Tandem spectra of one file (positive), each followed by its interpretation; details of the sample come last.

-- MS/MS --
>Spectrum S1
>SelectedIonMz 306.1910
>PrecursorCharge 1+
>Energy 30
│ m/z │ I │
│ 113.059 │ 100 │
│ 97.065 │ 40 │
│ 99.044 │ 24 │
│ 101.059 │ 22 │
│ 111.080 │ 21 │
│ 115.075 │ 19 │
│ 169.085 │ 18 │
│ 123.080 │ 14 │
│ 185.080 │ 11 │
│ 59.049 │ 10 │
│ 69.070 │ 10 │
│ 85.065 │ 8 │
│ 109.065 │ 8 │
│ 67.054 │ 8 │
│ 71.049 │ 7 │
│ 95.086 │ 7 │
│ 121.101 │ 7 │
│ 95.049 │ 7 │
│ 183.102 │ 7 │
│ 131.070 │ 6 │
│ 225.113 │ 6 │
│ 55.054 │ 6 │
Ion C14H28NO6+, likely [M+NH4]+ of C14H24O6; structure open. Retention time: 2 s.
Fragment ions: 55.054 C4H7+; 59.049 C3H7O+; 67.054 C5H7+; 69.070 C5H9+; 71.049 C4H7O+; 85.065 C5H9O+; 95.049 C6H7O+; 95.086 C7H11+; 97.065 C6H9O+; 99.044 C5H7O2+; 101.059 C5H9O2+; 109.065 C7H9O+; 111.080 C7H11O+; 113.059 C6H9O2+; 115.075 C6H11O2+; 121.101 C9H13+; 123.080 C8H11O+; 131.070 C6H11O3+

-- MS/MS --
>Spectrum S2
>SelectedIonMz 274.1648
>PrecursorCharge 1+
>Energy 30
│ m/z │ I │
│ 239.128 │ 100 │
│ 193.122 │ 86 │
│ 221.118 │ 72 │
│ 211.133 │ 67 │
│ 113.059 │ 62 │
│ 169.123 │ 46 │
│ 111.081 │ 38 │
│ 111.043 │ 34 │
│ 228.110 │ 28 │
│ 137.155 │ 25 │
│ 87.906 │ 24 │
Ion C13H24NO5+, likely [M+NH4]+ of C13H20O5; structure open. Retention time: 3 s.
Fragment ions: 111.043 C6H7O2+; 111.081 C7H11O+; 113.059 C6H9O2+; 169.123 C10H17O2+; 193.122 C12H17O2+ (CH7NO3 lost); 211.133 C12H19O3+ (CH5NO2 lost); 221.118 C13H17O3+ (2 H2O + NH3 lost); 239.128 C13H19O4+ (H2O + NH3 lost)

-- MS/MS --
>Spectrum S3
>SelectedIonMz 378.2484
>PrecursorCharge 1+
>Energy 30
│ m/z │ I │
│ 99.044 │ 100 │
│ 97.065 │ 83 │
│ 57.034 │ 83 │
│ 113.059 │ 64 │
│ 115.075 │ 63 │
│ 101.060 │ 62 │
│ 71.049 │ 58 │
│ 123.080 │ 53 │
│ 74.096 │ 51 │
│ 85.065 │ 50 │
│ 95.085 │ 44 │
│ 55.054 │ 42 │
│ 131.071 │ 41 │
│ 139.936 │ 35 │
Composition C18H36NO7+; not identified further. Retention time: 4 s.
Fragment ions: 55.054 C4H7+; 57.034 C3H5O+; 71.049 C4H7O+; 85.065 C5H9O+; 95.085 C7H11+; 97.065 C6H9O+; 99.044 C5H7O2+; 101.060 C5H9O2+; 113.059 C6H9O2+; 115.075 C6H11O2+; 123.080 C8H11O+; 131.071 C6H11O3+

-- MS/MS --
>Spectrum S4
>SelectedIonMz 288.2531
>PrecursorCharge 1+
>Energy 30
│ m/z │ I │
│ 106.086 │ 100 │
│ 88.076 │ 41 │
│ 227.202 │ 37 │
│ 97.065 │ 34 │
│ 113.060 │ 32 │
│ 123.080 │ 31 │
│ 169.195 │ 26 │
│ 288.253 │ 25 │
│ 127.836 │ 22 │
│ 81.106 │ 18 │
[M+H]+ of C16H33NO3: Lauryl diethanolamide, CCCCCCCCCCCC(=O)N(CCO)CCO, or an isomer much like it. Retention time: 5 s.
Chance of each structure for C16H33NO3 [M+H]+: Lauryl diethanolamide, CCCCCCCCCCCC(=O)N(CCO)CCO: 96%; none of these: 4%
Fragment ions: 88.076 C4H10NO+; 97.065 C6H9O+; 106.086 C4H12NO2+; 113.060 C6H9O2+; 123.080 C8H11O+; 169.195 C12H25+; 288.253 C16H34NO3+ precursor

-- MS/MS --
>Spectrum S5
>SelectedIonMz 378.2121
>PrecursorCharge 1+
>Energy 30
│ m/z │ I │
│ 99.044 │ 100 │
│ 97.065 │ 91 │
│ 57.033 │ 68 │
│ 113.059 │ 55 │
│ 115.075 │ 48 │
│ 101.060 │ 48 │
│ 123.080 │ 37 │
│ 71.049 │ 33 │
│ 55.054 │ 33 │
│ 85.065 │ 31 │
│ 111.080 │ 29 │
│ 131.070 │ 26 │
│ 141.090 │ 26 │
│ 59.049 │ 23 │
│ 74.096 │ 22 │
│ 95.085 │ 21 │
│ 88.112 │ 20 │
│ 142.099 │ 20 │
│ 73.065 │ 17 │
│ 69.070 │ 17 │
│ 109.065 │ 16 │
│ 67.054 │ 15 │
Composition C17H32NO8+; not identified further. Retention time: 7 s.
Fragment ions: 55.054 C4H7+; 57.033 C3H5O+; 59.049 C3H7O+; 67.054 C5H7+; 69.070 C5H9+; 71.049 C4H7O+; 73.065 C4H9O+; 85.065 C5H9O+; 95.085 C7H11+; 97.065 C6H9O+; 99.044 C5H7O2+; 101.060 C5H9O2+; 109.065 C7H9O+; 111.080 C7H11O+; 113.059 C6H9O2+; 115.075 C6H11O2+; 123.080 C8H11O+; 131.070 C6H11O3+; 141.090 C8H13O2+

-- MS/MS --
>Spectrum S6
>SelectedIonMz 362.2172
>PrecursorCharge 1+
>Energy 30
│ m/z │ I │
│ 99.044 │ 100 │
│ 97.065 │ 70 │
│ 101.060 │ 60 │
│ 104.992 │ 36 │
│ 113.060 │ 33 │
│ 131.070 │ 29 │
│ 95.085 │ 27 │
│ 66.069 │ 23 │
Composition C17H32NO7+; not identified further. Retention time: 7 s.
Fragment ions: 95.085 C7H11+; 97.065 C6H9O+; 99.044 C5H7O2+; 101.060 C5H9O2+; 113.060 C6H9O2+; 131.070 C6H11O3+

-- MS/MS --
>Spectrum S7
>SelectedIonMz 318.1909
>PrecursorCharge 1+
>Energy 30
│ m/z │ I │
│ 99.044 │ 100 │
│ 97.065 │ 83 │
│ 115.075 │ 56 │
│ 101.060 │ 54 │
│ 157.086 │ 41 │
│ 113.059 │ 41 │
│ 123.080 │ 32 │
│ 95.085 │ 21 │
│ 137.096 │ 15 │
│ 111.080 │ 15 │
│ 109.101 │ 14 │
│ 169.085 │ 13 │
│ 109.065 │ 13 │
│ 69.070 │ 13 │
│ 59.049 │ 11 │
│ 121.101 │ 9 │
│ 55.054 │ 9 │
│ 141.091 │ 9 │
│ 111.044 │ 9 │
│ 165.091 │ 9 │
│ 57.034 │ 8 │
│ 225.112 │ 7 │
Composition C15H28NO6+; not identified further. Retention time: 8 s.
Fragment ions: 55.054 C4H7+; 57.034 C3H5O+; 59.049 C3H7O+; 69.070 C5H9+; 95.085 C7H11+; 97.065 C6H9O+; 99.044 C5H7O2+; 101.060 C5H9O2+; 109.065 C7H9O+; 109.101 C8H13+; 111.044 C6H7O2+; 111.080 C7H11O+; 113.059 C6H9O2+; 115.075 C6H11O2+; 121.101 C9H13+; 123.080 C8H11O+; 137.096 C9H13O+; 141.091 C8H13O2+; 157.086 C8H13O3+; 165.091 C10H13O2+; 169.085 C9H13O3+; 225.112 C12H17O4+ (C3H11NO2 lost)

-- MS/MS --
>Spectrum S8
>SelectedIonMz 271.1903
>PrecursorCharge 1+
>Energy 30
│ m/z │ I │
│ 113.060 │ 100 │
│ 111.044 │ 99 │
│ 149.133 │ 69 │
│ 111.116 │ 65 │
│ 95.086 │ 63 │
Composition C15H27O4+; not identified further. Retention time: 11 s.
Fragment ions: 95.086 C7H11+; 111.044 C6H7O2+; 111.116 C8H15+; 113.060 C6H9O2+; 149.133 C11H17+

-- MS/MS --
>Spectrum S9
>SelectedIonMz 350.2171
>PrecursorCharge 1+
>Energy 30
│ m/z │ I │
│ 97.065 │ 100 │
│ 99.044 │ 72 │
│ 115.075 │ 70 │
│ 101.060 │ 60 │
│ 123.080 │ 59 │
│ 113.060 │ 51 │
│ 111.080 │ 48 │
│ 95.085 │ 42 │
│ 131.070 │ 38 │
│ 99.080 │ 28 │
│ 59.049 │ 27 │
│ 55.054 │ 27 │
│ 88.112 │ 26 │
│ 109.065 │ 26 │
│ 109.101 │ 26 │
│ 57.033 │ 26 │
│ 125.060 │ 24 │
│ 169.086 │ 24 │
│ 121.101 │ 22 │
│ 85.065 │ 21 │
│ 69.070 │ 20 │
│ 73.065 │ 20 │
Composition C16H32NO7+; not identified further. Retention time: 12 s.
Fragment ions: 55.054 C4H7+; 57.033 C3H5O+; 59.049 C3H7O+; 69.070 C5H9+; 73.065 C4H9O+; 85.065 C5H9O+; 95.085 C7H11+; 97.065 C6H9O+; 99.044 C5H7O2+; 99.080 C6H11O+; 101.060 C5H9O2+; 109.065 C7H9O+; 109.101 C8H13+; 111.080 C7H11O+; 113.060 C6H9O2+; 115.075 C6H11O2+; 121.101 C9H13+; 123.080 C8H11O+; 125.060 C7H9O2+; 131.070 C6H11O3+; 169.086 C9H13O3+

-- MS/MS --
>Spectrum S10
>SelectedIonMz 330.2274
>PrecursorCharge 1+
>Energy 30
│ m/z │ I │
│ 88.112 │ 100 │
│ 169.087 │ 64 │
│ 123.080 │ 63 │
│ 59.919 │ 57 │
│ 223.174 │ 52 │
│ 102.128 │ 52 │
Composition C17H32NO5+; not identified further. Retention time: 18 s.
Fragment ions: 88.112 C5H14N+; 102.128 C6H16N+; 123.080 C8H11O+; 169.087 C9H13O3+

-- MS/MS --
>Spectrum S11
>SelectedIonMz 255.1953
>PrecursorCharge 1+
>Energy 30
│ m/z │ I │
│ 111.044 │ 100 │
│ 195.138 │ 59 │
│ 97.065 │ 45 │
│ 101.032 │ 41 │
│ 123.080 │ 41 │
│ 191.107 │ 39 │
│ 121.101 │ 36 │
Composition C15H27O3+; not identified further. Retention time: 28 s.
Fragment ions: 97.065 C6H9O+; 111.044 C6H7O2+; 121.101 C9H13+; 123.080 C8H11O+; 195.138 C12H19O2+ (C3H8O lost)

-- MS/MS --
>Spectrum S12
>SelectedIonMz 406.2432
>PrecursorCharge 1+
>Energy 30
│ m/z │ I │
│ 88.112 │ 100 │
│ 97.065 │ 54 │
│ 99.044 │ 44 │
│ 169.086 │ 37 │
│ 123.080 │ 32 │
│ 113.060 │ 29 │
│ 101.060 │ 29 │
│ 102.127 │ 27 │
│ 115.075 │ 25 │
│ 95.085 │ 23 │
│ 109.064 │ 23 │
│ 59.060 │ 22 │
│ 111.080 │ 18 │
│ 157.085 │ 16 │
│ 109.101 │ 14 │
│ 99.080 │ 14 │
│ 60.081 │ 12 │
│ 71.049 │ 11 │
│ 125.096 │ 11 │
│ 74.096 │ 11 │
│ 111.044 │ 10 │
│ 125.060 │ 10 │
Best ion formula, uncertain: C19H36NO8+. Retention time: 28 s.
Fragment ions: 71.049 C4H7O+; 95.085 C7H11+; 97.065 C6H9O+; 99.044 C5H7O2+; 99.080 C6H11O+; 101.060 C5H9O2+; 109.064 C7H9O+; 109.101 C8H13+; 111.044 C6H7O2+; 111.080 C7H11O+; 113.060 C6H9O2+; 115.075 C6H11O2+; 123.080 C8H11O+; 125.060 C7H9O2+; 125.096 C8H13O+; 157.085 C8H13O3+; 169.086 C9H13O3+

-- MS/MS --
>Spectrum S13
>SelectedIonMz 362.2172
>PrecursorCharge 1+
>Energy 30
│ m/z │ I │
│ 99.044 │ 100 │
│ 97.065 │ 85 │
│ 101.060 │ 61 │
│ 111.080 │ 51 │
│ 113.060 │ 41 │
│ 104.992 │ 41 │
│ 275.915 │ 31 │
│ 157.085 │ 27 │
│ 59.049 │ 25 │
Composition C17H32NO7+; not identified further. Retention time: 31 s.
Chance of each structure for C17H28O7 [M+NH4]+: [6-oxo-6-(2-prop-2-enoyloxyethoxy)hexyl] 6-hydroxyhexanoate, C=CC(=O)OCCOC(=O)CCCCCOC(=O)CCCCCO: 11%; C=CC(=O)OCCCOC(C1COC(C)(C)O1)C1COC(C)(C)O1: 4%; none of these: 85%
Fragment ions: 59.049 C3H7O+; 97.065 C6H9O+; 99.044 C5H7O2+; 101.060 C5H9O2+; 111.080 C7H11O+; 113.060 C6H9O2+; 157.085 C8H13O3+

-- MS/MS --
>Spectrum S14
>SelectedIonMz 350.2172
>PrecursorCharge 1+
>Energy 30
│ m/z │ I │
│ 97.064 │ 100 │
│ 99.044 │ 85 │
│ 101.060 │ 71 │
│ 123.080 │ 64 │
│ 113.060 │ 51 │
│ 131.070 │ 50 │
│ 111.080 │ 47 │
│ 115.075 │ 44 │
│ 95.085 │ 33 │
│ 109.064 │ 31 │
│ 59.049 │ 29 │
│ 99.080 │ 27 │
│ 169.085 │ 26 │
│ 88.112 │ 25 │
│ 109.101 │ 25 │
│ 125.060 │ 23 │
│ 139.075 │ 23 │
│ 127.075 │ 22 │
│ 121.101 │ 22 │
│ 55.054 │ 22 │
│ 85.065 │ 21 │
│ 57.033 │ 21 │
Composition C16H32NO7+; not identified further. Retention time: 36 s.
Fragment ions: 55.054 C4H7+; 57.033 C3H5O+; 59.049 C3H7O+; 85.065 C5H9O+; 95.085 C7H11+; 97.064 C6H9O+; 99.044 C5H7O2+; 99.080 C6H11O+; 101.060 C5H9O2+; 109.064 C7H9O+; 109.101 C8H13+; 111.080 C7H11O+; 113.060 C6H9O2+; 115.075 C6H11O2+; 121.101 C9H13+; 123.080 C8H11O+; 125.060 C7H9O2+; 127.075 C7H11O2+; 131.070 C6H11O3+; 139.075 C8H11O2+; 169.085 C9H13O3+

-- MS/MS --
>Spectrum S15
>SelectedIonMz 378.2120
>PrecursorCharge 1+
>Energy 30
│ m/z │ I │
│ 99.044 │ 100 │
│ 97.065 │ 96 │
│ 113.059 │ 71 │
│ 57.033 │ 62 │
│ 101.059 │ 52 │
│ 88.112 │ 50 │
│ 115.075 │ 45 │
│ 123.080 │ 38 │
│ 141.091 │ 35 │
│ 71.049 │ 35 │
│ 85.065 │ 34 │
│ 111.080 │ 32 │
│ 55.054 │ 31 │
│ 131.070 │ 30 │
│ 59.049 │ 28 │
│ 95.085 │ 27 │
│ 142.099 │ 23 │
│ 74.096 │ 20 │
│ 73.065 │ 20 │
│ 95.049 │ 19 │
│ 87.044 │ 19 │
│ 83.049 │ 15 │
Best ion formula, uncertain: C17H32NO8+. Retention time: 37 s.
Fragment ions: 55.054 C4H7+; 57.033 C3H5O+; 59.049 C3H7O+; 71.049 C4H7O+; 73.065 C4H9O+; 74.096 C4H12N+; 83.049 C5H7O+; 85.065 C5H9O+; 87.044 C4H7O2+; 88.112 C5H14N+; 95.049 C6H7O+; 95.085 C7H11+; 97.065 C6H9O+; 99.044 C5H7O2+; 101.059 C5H9O2+; 111.080 C7H11O+; 113.059 C6H9O2+; 115.075 C6H11O2+; 123.080 C8H11O+; 131.070 C6H11O3+; 141.091 C8H13O2+

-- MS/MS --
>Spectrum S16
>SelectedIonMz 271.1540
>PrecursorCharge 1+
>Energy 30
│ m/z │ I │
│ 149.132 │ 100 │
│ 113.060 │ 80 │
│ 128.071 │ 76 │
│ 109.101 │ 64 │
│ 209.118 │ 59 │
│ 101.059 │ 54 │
Composition C14H23O5+; not identified further. Another ion of the same compound would help confirm this. Retention time: 38 s.
Fragment ions: 101.059 C5H9O2+; 109.101 C8H13+; 113.060 C6H9O2+; 149.132 C11H17+; 209.118 C12H17O3+ (C2H6O2 lost)

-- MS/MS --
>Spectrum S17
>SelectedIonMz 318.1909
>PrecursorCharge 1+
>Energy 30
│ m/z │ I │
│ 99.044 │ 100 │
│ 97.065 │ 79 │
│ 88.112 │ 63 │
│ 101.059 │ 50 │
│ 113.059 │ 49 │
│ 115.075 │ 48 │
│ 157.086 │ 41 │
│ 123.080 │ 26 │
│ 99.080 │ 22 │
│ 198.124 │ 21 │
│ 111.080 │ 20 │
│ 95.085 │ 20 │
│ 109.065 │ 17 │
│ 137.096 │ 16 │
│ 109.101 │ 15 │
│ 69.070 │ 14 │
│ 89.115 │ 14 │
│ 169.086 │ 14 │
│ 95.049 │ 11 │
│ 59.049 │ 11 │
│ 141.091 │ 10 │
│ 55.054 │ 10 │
Composition C15H28NO6+; not identified further. Retention time: 39 s.
Fragment ions: 55.054 C4H7+; 59.049 C3H7O+; 69.070 C5H9+; 95.049 C6H7O+; 95.085 C7H11+; 97.065 C6H9O+; 99.044 C5H7O2+; 99.080 C6H11O+; 101.059 C5H9O2+; 109.065 C7H9O+; 109.101 C8H13+; 111.080 C7H11O+; 113.059 C6H9O2+; 115.075 C6H11O2+; 123.080 C8H11O+; 137.096 C9H13O+; 141.091 C8H13O2+; 157.086 C8H13O3+; 169.086 C9H13O3+

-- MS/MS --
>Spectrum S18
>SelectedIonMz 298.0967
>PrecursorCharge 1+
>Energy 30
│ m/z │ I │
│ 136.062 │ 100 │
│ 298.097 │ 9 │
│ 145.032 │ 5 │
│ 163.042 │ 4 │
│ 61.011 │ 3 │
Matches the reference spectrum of 5'-methylthioadenosine. Formula C11H15N5O3S, ion [M+H]+, structure CSCC1OC(n2cnc3c(N)ncnc32)C(O)C1O. Retention time: 39 s.
Fragment ions: 61.011 C2H5S+; 136.062 C5H6N5+ protonated adenine; 145.032 C6H9O2S+; 163.042 C6H11O3S+ (*C1OC(CSC)C(O)C1O); 298.097 C11H16N5O3S+ precursor

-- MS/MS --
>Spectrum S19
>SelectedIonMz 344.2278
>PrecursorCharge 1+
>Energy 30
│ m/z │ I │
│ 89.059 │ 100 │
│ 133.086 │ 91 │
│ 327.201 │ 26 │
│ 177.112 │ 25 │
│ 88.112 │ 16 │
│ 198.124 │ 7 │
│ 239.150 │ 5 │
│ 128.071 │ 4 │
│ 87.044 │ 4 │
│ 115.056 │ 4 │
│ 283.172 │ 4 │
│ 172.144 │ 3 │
Best structure, with high confidence: heptaethylene glycol, OCCOCCOCCOCCOCCOCCOCCO (C14H30O8, [M+NH4]+). Likely class: Organooxygen compounds. Retention time: 39 s.
Chance of each structure for C14H30O8 [M+NH4]+: heptaethylene glycol, OCCOCCOCCOCCOCCOCCOCCO: 94%; none of these: 6%
Fragment ions: 87.044 C4H7O2+; 89.059 C4H9O2+ (*CCOCCO); 133.086 C6H13O3+ (*CCOCCOCCO); 177.112 C8H17O4+ (*CCOCCOCCOCCO); 327.201 C14H31O8+ (NH3 lost)

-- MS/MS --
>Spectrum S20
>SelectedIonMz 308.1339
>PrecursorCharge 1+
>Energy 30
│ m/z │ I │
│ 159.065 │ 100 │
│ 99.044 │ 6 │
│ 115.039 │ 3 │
Ion C12H22NO8+, likely [M+NH4]+ of C12H18O8; structure open. Retention time: 39 s.
Chance of each structure for C12H18O8 [M+NH4]+: 2,3-diacetyloxypropyl 2-acetyloxypropanoate, CC(=O)OCC(COC(=O)C(C)OC(C)=O)OC(C)=O: 11%; 2-(3-acetyloxypropanoyloxy)ethyl 3-acetyloxypropanoate, CC(=O)OCCC(=O)OCCOC(=O)CCOC(C)=O: 8%; CC(=O)OCC(COC(C)=O)OC(=O)C(C)OC(C)=O (in silico): 3%; 5-(1,3-diacetyloxypropan-2-yloxy)-5-oxopentanoic acid, CC(=O)OCC(COC(C)=O)OC(=O)CCCC(=O)O: 3%; none of these: 75%
Fragment ions: 99.044 C5H7O2+; 159.065 C7H11O4+

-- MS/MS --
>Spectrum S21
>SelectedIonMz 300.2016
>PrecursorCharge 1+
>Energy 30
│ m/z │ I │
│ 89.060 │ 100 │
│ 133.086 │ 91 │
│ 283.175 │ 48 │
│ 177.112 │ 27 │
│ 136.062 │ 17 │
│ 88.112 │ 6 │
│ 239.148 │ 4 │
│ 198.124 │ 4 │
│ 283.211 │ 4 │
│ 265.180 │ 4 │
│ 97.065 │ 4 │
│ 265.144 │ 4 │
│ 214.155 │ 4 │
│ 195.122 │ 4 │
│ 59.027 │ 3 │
Best structure, with high confidence: Hexaethylene glycol, OCCOCCOCCOCCOCCOCCO (C12H26O7, [M+NH4]+). Retention time: 40 s.
Chance of each structure for C12H26O7 [M+NH4]+: Hexaethylene glycol, OCCOCCOCCOCCOCCOCCO: 92%; none of these: 8%
Fragment ions: 89.060 C4H9O2+ (*CCOCCO); 133.086 C6H13O3+ (*CCOCCOCCO); 239.148 C10H23O6+ (*OCCOCCOCCOCCOCCO); 283.175 C12H27O7+ (NH3 lost)

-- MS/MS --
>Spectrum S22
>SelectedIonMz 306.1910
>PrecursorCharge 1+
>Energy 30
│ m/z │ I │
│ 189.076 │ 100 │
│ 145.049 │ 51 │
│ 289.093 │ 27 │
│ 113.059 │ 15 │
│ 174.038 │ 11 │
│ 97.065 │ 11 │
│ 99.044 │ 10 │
Composition C14H28NO6+; not identified further. Retention time: 40 s.
Fragment ions: 97.065 C6H9O+; 99.044 C5H7O2+; 113.059 C6H9O2+; 145.049 C6H9O4+; 189.076 C8H13O5+

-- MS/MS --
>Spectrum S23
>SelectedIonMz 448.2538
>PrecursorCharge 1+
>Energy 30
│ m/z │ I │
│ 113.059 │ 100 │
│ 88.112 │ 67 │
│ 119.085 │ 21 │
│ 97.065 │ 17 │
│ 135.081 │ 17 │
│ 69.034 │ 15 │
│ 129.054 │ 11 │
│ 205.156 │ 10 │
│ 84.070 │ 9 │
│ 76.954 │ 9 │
Composition C21H38NO9+; not identified further. Another ion of the same compound would help confirm this. Retention time: 40 s.
Fragment ions: 69.034 C4H5O+; 88.112 C5H14N+; 97.065 C6H9O+; 113.059 C6H9O2+; 119.085 C9H11+; 129.054 C6H9O3+

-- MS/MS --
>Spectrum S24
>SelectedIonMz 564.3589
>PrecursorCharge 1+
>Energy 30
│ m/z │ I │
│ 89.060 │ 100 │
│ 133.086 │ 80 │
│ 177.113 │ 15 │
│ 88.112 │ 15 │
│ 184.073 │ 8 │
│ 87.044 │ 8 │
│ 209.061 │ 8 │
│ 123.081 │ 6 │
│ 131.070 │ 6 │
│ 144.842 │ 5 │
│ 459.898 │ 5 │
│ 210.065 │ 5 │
Best structure, with high confidence: dodecaethylene glycol, OCCOCCOCCOCCOCCOCCOCCOCCOCCOCCOCCOCCO (C24H50O13, [M+NH4]+). Retention time: 40 s.
Chance of each structure for C24H50O13 [M+NH4]+: dodecaethylene glycol, OCCOCCOCCOCCOCCOCCOCCOCCOCCOCCOCCOCCO: 95%; none of these: 5%
Fragment ions: 87.044 C4H7O2+; 89.060 C4H9O2+ (*CCOCCO); 123.081 C8H11O+; 131.070 C6H11O3+; 133.086 C6H13O3+ (*CCOCCOCCO); 177.113 C8H17O4+ (*CCOCCOCCOCCO)

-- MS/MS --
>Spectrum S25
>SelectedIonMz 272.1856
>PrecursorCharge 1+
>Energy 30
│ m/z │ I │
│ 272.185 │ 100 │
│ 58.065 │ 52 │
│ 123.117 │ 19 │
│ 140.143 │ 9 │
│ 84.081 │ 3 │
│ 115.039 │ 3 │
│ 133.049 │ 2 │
Composition C14H26NO4+; not identified further. Retention time: 42 s.
Fragment ions: 58.065 C3H8N+; 84.081 C5H10N+; 115.039 C5H7O3+; 123.117 C9H15+; 140.143 C9H18N+; 272.185 C14H26NO4+ precursor

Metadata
Mass spectrometer: Thermo Orbitrap ID-X Tribrid
Run type: pooled QC
Method: positive mode lipidomics, C18
Sample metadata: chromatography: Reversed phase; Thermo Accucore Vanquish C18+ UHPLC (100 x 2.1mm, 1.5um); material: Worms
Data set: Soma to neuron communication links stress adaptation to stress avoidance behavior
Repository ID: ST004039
